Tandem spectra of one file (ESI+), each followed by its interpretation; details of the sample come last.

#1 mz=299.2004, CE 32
129.070:5[C10H9+] 131.085:5[C10H11+] 143.086:10[C11H11+] 145.102:6[C11H13+] 157.102:7[C12H13+] 159.118:6[C12H15+] 171.117:12[C13H15+] 183.117:7[C14H15+] 185.133:7[C14H17+] 187.111:5[C13H15O+] 197.133:5[C15H17+] 201.128:8[C14H17O+ (loss of C6H10O)] 281.190:15[C20H25O+ (loss of H2O)] 299.200:100[C20H27O2+ (precursor)]
Result: Composition C20H27O2+; not identified further. Retention 604 s.
Structure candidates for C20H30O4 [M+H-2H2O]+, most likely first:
- 0.12 Prostaglandin J2, CCCCCC(O)C=CC1C(=O)C=CC1CC=CCCCC(=O)O
- 0.88 other

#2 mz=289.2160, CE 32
81.070:7[C6H9+] 91.054:6[C7H7+] 93.070:7[C7H9+] 95.086:8[C7H11+] 105.070:13[C8H9+] 119.086:15[C9H11+] 131.085:6[C10H11+] 133.101:15[C10H13+] 145.101:7[C11H13+] 147.117:12[C11H15+] 159.117:8[C12H15+] 161.132:12[C12H17+] 173.134:7[C13H17+] 289.217:100[C19H29O2+ (precursor)]
Result: Composition C19H29O2+; not identified further. Retention 611 s.

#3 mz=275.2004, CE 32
81.070:9[C6H9+] 91.054:6[C7H7+] 95.085:5[C7H11+] 105.070:17[C8H9+] 119.086:13[C9H11+] 131.086:7[C10H11+] 133.101:15[C10H13+] 145.102:8[C11H13+] 147.117:17[C11H15+] 159.117:13[C12H15+] 161.132:7[C12H17+] 239.180:5[C18H23+ (loss of 2 H2O)] 257.190:8[C18H25O+ (loss of H2O)] 275.200:100[C18H27O2+ (precursor)]
Result: Composition C18H27O2+; not identified further. Likely class: Fatty Acyls. Retention 601 s.

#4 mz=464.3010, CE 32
81.070:9[C6H9+] 99.080:4[C6H11O+] 119.073:6[C8H9N+•] 132.081:2[C9H10N+] 165.079:7[C9H11NO2+•] 176.144:2[C12H18N+] 221.141:4[C13H19NO2+•] 222.149:4[C13H20NO2+] 233.142:5[C14H19NO2+•] 302.212:5[C19H28NO2+] 348.217:32[C20H30NO4+] 418.299:2 446.288:3 464.301:100[C26H42NO6+ (precursor)]
Result: Composition C26H42NO6+; not identified further. Retention 608 s.

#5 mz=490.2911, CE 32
81.070:5[C6H9+] 93.070:5[C7H9+] 110.071:24[C5H8N3+] 136.087:12[C7H10N3+] 156.077:22[C6H10N3O2+] 182.092:8[C8H12N3O2+] 426.275:26[C25H36N3O3+ (loss of CH2O2 + H2O)] 472.281:100[C26H38N3O5+ (loss of H2O)] 490.291:95[C26H40N3O6+ (precursor)]
Result: Composition C26H40N3O6+; not identified further. Retention 601 s.

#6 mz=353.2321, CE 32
81.070:87[C6H9+] 95.085:31[C7H11+] 99.081:100[C6H11O+] 131.086:30[C10H11+] 143.085:26[C11H11+] 157.101:21[C12H13+] 159.117:23[C12H15+] 171.117:26[C13H15+] 205.121:25 273.182:45 281.191:36[C20H25O+ (loss of H8O4)] 299.199:91 317.210:74[C20H29O3+ (loss of 2 H2O)] 335.221:24[C20H31O4+ (loss of H2O)]
Result: Composition C20H33O5+; not identified further. Retention 608 s.

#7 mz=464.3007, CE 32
81.070:9[C6H9+] 99.080:4[C6H11O+] 107.073:2 119.073:4 165.078:6[C9H11NO2+•] 176.144:6[C12H18N+] 221.142:5[C13H19NO2+•] 222.149:4[C13H20NO2+] 233.141:3 302.212:8[C19H28NO2+] 348.217:36[C20H30NO4+] 418.300:2 446.298:4 464.301:100[C26H42NO6+ (precursor)]
Result: Composition C26H42NO6+; not identified further. Retention 600 s.

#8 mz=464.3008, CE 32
81.070:4[C6H9+] 119.073:2[C8H9N+•] 165.079:3[C9H11NO2+•] 176.143:2[C12H18N+] 203.070:9[C12H11O3+] 208.133:2[C12H18NO2+] 221.140:2 222.149:6[C13H20NO2+] 288.157:13 302.213:3[C19H28NO2+] 348.217:15[C20H30NO4+] 418.298:3 446.296:5 464.302:100[C26H42NO6+ (precursor)]
Result: Composition C26H42NO6+; not identified further. Retention 603 s.

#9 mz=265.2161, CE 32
67.054:33[C5H7+] 81.070:83[C6H9+] 93.070:23[C7H9+] 95.086:100[C7H11+] 109.101:68[C8H13+] 121.101:31[C9H13+] 123.116:25[C9H15+] 183.117:59 195.116:28 197.134:29 202.985:26 209.132:45 220.996:39 247.166:24
Result: Composition C17H29O2+; not identified further. Retention 602 s.

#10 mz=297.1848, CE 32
143.086:5[C11H11+] 155.086:7[C12H11+] 169.101:11[C13H13+] 181.102:5[C14H13+] 183.117:8[C14H15+] 185.096:5[C13H13O+] 195.117:5[C15H15+] 199.112:15[C14H15O+ (loss of C6H10O)] 239.142:5 261.166:6 279.174:18[C20H23O+ (loss of H2O)] 281.051:9 283.028:11 297.185:100[C20H25O2+ (precursor)]
Result: Composition C20H25O2+; not identified further. Retention 600 s.

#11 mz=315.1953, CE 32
131.085:7[C10H11+] 143.086:8[C11H11+] 145.101:7[C11H13+] 147.080:7[C10H11O+] 157.102:7[C12H13+] 159.081:8[C11H11O+] 169.101:7[C13H13+] 171.117:9[C13H15+] 199.112:13[C14H15O+] 255.178:7 257.153:17[C17H21O2+ (loss of C3H6O)] 279.174:10[C20H23O+ (loss of 2 H2O)] 297.185:44[C20H25O2+ (loss of H2O)] 315.196:100[C20H27O3+ (precursor)]
Result: Composition C20H27O3+; not identified further. Retention 605 s.

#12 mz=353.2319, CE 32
81.070:38[C6H9+] 91.054:24[C7H7+] 105.070:29[C8H9+] 121.101:31[C9H13+] 131.084:24 133.102:26 145.102:28[C11H13+] 147.116:34[C11H15+] 159.118:24[C12H15+] 171.117:27[C13H15+] 263.199:29 273.185:32[C18H25O2+ (loss of C2H8O3)] 299.201:100[C20H27O2+ (loss of 3 H2O)] 317.210:75[C20H29O3+ (loss of 2 H2O)]
Result: Composition C20H33O5+; not identified further. Likely class: Fatty Acyls. Retention 599 s.
Structure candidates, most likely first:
- 0.30 TXB2, CCCCCC(O)C=CC1OC(O)CC(O)C1CC=CCCCC(=O)O as [M+H-H2O]+
- 0.04 8-epi-8-F3t-IsoP, CCC=CCC1C(O)CC(O)C1C=CC(O)CC=CCCCC(=O)O as [M+H]+
- 0.03 18-epi-18-F3t-IsoP, CCC(O)C=CC1C(O)CC(O)C1CC=CCC=CCCCC(=O)O as [M+H]+
- 0.03 15(R),19(R)-hydroxy Prostaglandin F2-alpha, CC(O)CCCC(O)C=CC1C(O)CC(O)C1CC=CCCCC(=O)O as [M+H-H2O]+
- 0.60 other

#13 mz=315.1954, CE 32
131.086:9[C10H11+] 143.086:11[C11H11+] 145.102:8[C11H13+] 155.085:9[C12H11+] 157.101:11[C12H13+] 159.080:10[C11H11O+] 169.101:11[C13H13+] 171.117:11[C13H15+] 195.116:9[C15H15+] 199.112:19[C14H15O+] 257.154:23[C17H21O2+ (loss of C3H6O)] 279.173:16[C20H23O+ (loss of 2 H2O)] 297.185:60[C20H25O2+ (loss of H2O)] 315.195:100[C20H27O3+ (precursor)]
Result: Composition C20H27O3+; not identified further. Retention 597 s.

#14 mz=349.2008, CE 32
81.070:25[C6H9+] 119.086:23[C9H11+] 131.086:28[C10H11+] 145.101:26[C11H13+] 259.171:25 261.184:30[C17H25O2+ (loss of C3H4O3)] 277.159:22[C20H21O+ (loss of H8O4)] 285.184:22[C19H25O2+ (loss of CH2O2 + H2O)] 287.159:21 295.170:50[C20H23O2+ (loss of 3 H2O)] 299.201:37 313.180:91[C20H25O3+ (loss of 2 H2O)] 317.209:36 331.191:100[C20H27O4+ (loss of H2O)]
Result: Composition C20H29O5+; not identified further. Retention 605 s.

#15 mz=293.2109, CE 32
81.070:29[C6H9+] 93.070:20[C7H9+] 95.086:22[C7H11+] 105.071:21[C8H9+] 119.086:24[C9H11+] 121.102:19[C9H13+] 133.102:18[C10H13+] 145.102:16[C11H13+] 159.118:30[C12H15+] 220.884:16 248.900:17 257.191:21 275.202:100[C18H27O2+ (loss of H2O)] 293.211:77[C18H29O3+ (precursor)]
Result: Composition C18H29O3+; not identified further. Retention 602 s.

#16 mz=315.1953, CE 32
129.070:8[C10H9+] 131.086:9[C10H11+] 143.086:11[C11H11+] 157.101:8[C12H13+] 159.081:12[C11H11O+] 169.101:10[C13H13+] 171.117:9[C13H15+] 195.117:8[C15H15+] 199.112:14[C14H15O+] 239.143:10[C17H19O+ (loss of C3H8O2)] 257.154:24[C17H21O2+ (loss of C3H6O)] 279.174:13[C20H23O+ (loss of 2 H2O)] 297.185:56[C20H25O2+ (loss of H2O)] 315.195:100[C20H27O3+ (precursor)]
Result: Composition C20H27O3+; not identified further. Retention 601 s.

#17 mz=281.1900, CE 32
169.101:5[C13H13+] 181.101:8[C14H13+] 183.116:5[C14H15+ (loss of C6H10O)] 195.117:3[C15H15+ (loss of C5H10O)] 197.096:4[C14H13O+ (loss of C6H12)] 197.134:5 199.112:4[C14H15O+ (loss of C6H10)] 207.117:8[C16H15+ (loss of C4H10O)] 209.134:9[C16H17+ (loss of C4H8O)] 221.133:5[C17H17+ (loss of C3H8O)] 225.125:4 237.166:5 263.180:18[C20H23+ (loss of H2O)] 281.191:100[C20H25O+ (precursor)]
Result: Composition C20H25O+; not identified further. Retention 607 s.

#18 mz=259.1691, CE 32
84.960:12 117.071:12[C9H9+] 131.086:28[C10H11+] 145.102:17[C11H13+] 157.101:13[C12H13+] 199.148:11[C15H19+ (loss of C2H4O2)] 203.938:10 212.946:12 213.960:10 218.868:10 223.148:14[C17H19+ (loss of 2 H2O)] 241.159:18[C17H21O+ (loss of H2O)] 245.047:24 259.171:100[C17H23O2+ (precursor)]
Result: Composition C17H23O2+; not identified further. Retention 608 s.

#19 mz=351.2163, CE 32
81.070:20[C6H9+] 93.070:18[C7H9+] 131.086:17[C10H11+] 145.102:24[C11H13+] 171.117:17[C13H15+] 199.114:19 257.154:16[C17H21O2+ (loss of C3H10O3)] 263.201:17[C17H27O2+ (loss of C3H4O3)] 273.185:19[C18H25O2+ (loss of C2H6O3)] 279.176:22 287.199:18 297.184:100[C20H25O2+ (loss of 3 H2O)] 315.195:86[C20H27O3+ (loss of 2 H2O)] 333.206:58[C20H29O4+ (loss of H2O)]
Result: Ion C20H31O5+, likely [M+H]+ of C20H30O5; structure open. Retention 600 s.

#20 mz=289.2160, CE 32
81.070:6[C6H9+] 95.085:5[C7H11+] 105.070:5[C8H9+] 119.086:7[C9H11+] 131.085:5 133.101:8[C10H13+] 145.101:7[C11H13+] 147.117:6[C11H15+] 159.116:8[C12H15+] 161.096:4[C11H13O+] 161.133:5[C12H17+] 173.096:4[C12H13O+] 271.209:6 289.217:100[C19H29O2+ (precursor)]
Result: Composition C19H29O2+; not identified further. Another ion of the same compound would help confirm this. Retention 599 s.

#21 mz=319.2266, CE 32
93.070:14[C7H9+] 95.086:16[C7H11+] 105.070:21[C8H9+] 107.086:13[C8H11+] 119.086:14[C9H11+] 131.086:21[C10H11+] 133.103:17 145.101:33[C11H13+] 159.118:14 185.132:18[C14H17+] 261.186:33 283.204:26 301.216:100[C20H29O2+ (loss of H2O)] 319.228:73[C20H31O3+ (precursor)]
Result: Composition C20H31O3+; not identified further. Retention 603 s.

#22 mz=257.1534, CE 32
117.070:22[C9H9+] 129.070:26[C10H9+] 131.086:63[C10H11+] 143.086:38[C11H11+] 145.101:68[C11H13+] 157.101:57[C12H13+] 159.081:23[C11H11O+ (loss of C6H10O)] 159.117:100[C12H15+ (loss of C5H6O2)] 169.101:22[C13H13+ (loss of C4H8O2)] 183.117:34[C14H15+ (loss of C3H6O2)] 197.132:28[C15H17+ (loss of C2H4O2)] 199.148:38[C15H19+ (loss of C2H2O2)] 239.183:60 242.929:24
Result: Composition C17H21O2+; not identified further. Retention 600 s.

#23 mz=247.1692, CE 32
84.960:8 91.054:5[C7H7+] 105.070:7[C8H9+] 117.070:9[C9H9+] 119.085:11[C9H11+] 131.086:16[C10H11+] 133.101:11[C10H13+] 145.101:11[C11H13+] 184.913:6 187.148:27[C14H19+ (loss of C2H4O2)] 191.107:5[C12H15O2+ (loss of C4H8)] 219.026:7 232.927:5 247.170:100[C16H23O2+ (precursor)]
Result: Composition C16H23O2+; not identified further. Retention 602 s.

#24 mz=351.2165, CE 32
81.070:27[C6H9+] 131.086:26[C10H11+] 145.101:29[C11H13+] 171.117:23[C13H15+] 199.113:25 217.122:25[C14H17O2+] 257.154:24[C17H21O2+ (loss of C3H10O3)] 263.202:27 273.187:21 287.200:22[C19H27O2+ (loss of CH2O2 + H2O)] 297.185:87[C20H25O2+ (loss of 3 H2O)] 315.195:100[C20H27O3+ (loss of 2 H2O)] 333.206:79[C20H29O4+ (loss of H2O)] 351.215:40[C20H31O5+ (precursor)]
Result: Composition C20H31O5+; not identified further. Retention 608 s.

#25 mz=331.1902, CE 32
81.070:11[C6H9+] 131.085:12[C10H11+] 143.085:14[C11H11+] 145.101:11[C11H13+] 159.081:11[C11H11O+] 169.101:11[C13H13+] 173.097:11[C12H13O+] 183.117:11[C14H15+] 199.112:11 277.159:14 285.184:12[C19H25O2+ (loss of CH2O2)] 295.168:34[C20H23O2+ (loss of 2 H2O)] 313.180:63[C20H25O3+ (loss of H2O)] 331.191:100[C20H27O4+ (precursor)]
Result: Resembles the [M+H-2H2O]+ spectrum of Prostaglandin E2 (CCCCCC(O)C=CC1C(O)CC(=O)C1CC=CCCCC(=O)O, m/z 317.2111); the precursor differs by +O -H2. (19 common, 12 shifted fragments) Ion formula C20H27O4+. The link is tentative. Retention 604 s.

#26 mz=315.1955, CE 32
129.070:9[C10H9+] 131.085:9[C10H11+] 143.086:11[C11H11+] 145.102:9[C11H13+] 155.085:8[C12H11+] 157.101:11[C12H13+] 159.080:15[C11H11O+] 169.102:8[C13H13+] 199.112:16[C14H15O+] 239.143:9[C17H19O+ (loss of C3H8O2)] 257.153:26[C17H21O2+ (loss of C3H6O)] 279.174:13[C20H23O+ (loss of 2 H2O)] 297.185:53[C20H25O2+ (loss of H2O)] 315.196:100[C20H27O3+ (precursor)]
Result: Composition C20H27O3+; not identified further. Retention 609 s.

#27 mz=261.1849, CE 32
81.070:7[C6H9+] 91.054:8[C7H7+] 95.086:9[C7H11+] 105.070:12[C8H9+] 119.085:12[C9H11+] 131.086:9[C10H11+] 133.102:17[C10H13+] 145.102:11[C11H13+] 147.116:12[C11H15+] 159.117:10[C12H15+] 185.133:6[C14H17+ (loss of C3H8O2)] 225.164:11[C17H21+ (loss of 2 H2O)] 243.175:14[C17H23O+ (loss of H2O)] 261.186:100[C17H25O2+ (precursor)]
Result: Composition C17H25O2+; not identified further. Co-elutes with scan 21, which gives this ion as a fragment: possibly formed in the source. Retention 604 s.

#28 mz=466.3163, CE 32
81.070:7[C6H9+] 99.081:3[C6H11O+] 107.073:3[C7H9N+•] 120.081:3[C8H10N+] 235.157:6[C14H21NO2+•] 290.210:2 304.227:12[C19H30NO2+] 350.232:28[C20H32NO4+] 402.299:2[C25H40NO3+ (loss of CH2O2 + H2O)] 420.311:3[C25H42NO4+ (loss of CH2O2)] 448.305:4[C26H42NO5+ (loss of H2O)] 466.316:100[C26H44NO6+ (precursor)]
Result: Composition C26H44NO6+; not identified further. Retention 600 s.

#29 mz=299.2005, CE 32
129.071:5[C10H9+] 131.086:5[C10H11+] 143.086:8[C11H11+] 157.101:8[C12H13+] 169.102:6[C13H13+] 171.116:10[C13H15+] 183.117:6[C14H15+] 185.133:6[C14H17+] 197.133:5[C15H17+] 225.127:4 239.185:5 263.179:6[C20H23+ (loss of 2 H2O)] 281.190:18[C20H25O+ (loss of H2O)] 299.201:100[C20H27O2+ (precursor)]
Result: Composition C20H27O2+; not identified further. Retention 608 s.

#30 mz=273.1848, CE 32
113.096:8[C7H13O+] 129.070:13[C10H9+] 131.086:8[C10H11+] 145.102:11[C11H13+] 155.086:22[C12H11+] 157.101:8[C12H13+] 171.117:17[C13H15+] 181.101:8 183.117:15[C14H15+ (loss of C4H10O2)] 199.112:8[C14H15O+ (loss of C4H10O)] 211.149:8[C16H19+ (loss of C2H6O2)] 237.164:8[C18H21+ (loss of 2 H2O)] 255.175:21[C18H23O+ (loss of H2O)] 273.185:100[C18H25O2+ (precursor)]
Result: Composition C18H25O2+; not identified further. May be an in-source fragment of scan 24. Retention 607 s.

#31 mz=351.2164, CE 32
81.070:23[C6H9+] 95.086:21[C7H11+] 105.070:22[C8H9+] 131.086:27[C10H11+] 145.101:26[C11H13+] 217.123:20[C14H17O2+] 257.154:28[C17H21O2+ (loss of C3H10O3)] 263.201:26[C17H27O2+ (loss of C3H4O3)] 273.186:22 287.199:23 297.184:65[C20H25O2+ (loss of 3 H2O)] 315.196:100[C20H27O3+ (loss of 2 H2O)] 333.206:87[C20H29O4+ (loss of H2O)] 351.218:32[C20H31O5+ (precursor)]
Result: Composition C20H31O5+; not identified further. Retention 603 s.

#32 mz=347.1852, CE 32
157.101:13[C12H13+] 181.102:13[C14H13+] 185.096:23[C13H13O+] 187.112:12[C13H15O+] 199.109:16 215.107:13[C14H15O2+] 227.107:19[C15H15O2+] 283.169:20[C19H23O2+ (loss of CH2O2 + H2O)] 293.153:26[C20H21O2+ (loss of 3 H2O)] 297.185:14 311.164:53[C20H23O3+ (loss of 2 H2O)] 315.195:18 329.174:86[C20H25O4+ (loss of H2O)] 347.184:100[C20H27O5+ (precursor)]
Result: Composition C20H27O5+; not identified further. Retention 611 s.

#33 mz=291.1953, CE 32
81.070:16[C6H9+] 93.070:12[C7H9+] 119.086:14[C9H11+] 121.101:12[C9H13+] 131.086:18[C10H11+] 145.102:23[C11H13+] 157.101:14[C12H13+] 159.117:11[C12H15+] 175.112:29[C12H15O+] 231.176:11 245.191:15[C17H25O+ (loss of CH2O2)] 255.175:18[C18H23O+ (loss of 2 H2O)] 273.185:100[C18H25O2+ (loss of H2O)] 291.194:45[C18H27O3+ (precursor)]
Result: Composition C18H27O3+; not identified further. Retention 596 s.

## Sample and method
Source: Homo sapiens
Acquired on: Thermo Q Exactive HF-X Orbitrap
Preparation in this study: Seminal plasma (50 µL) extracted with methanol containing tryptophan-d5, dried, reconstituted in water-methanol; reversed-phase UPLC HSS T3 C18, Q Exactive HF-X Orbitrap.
Material: seminal plasma
Clinical group: normal semen quality
Birth outcome: Not-live birth
Run details: seminal quality: NSQ
Study: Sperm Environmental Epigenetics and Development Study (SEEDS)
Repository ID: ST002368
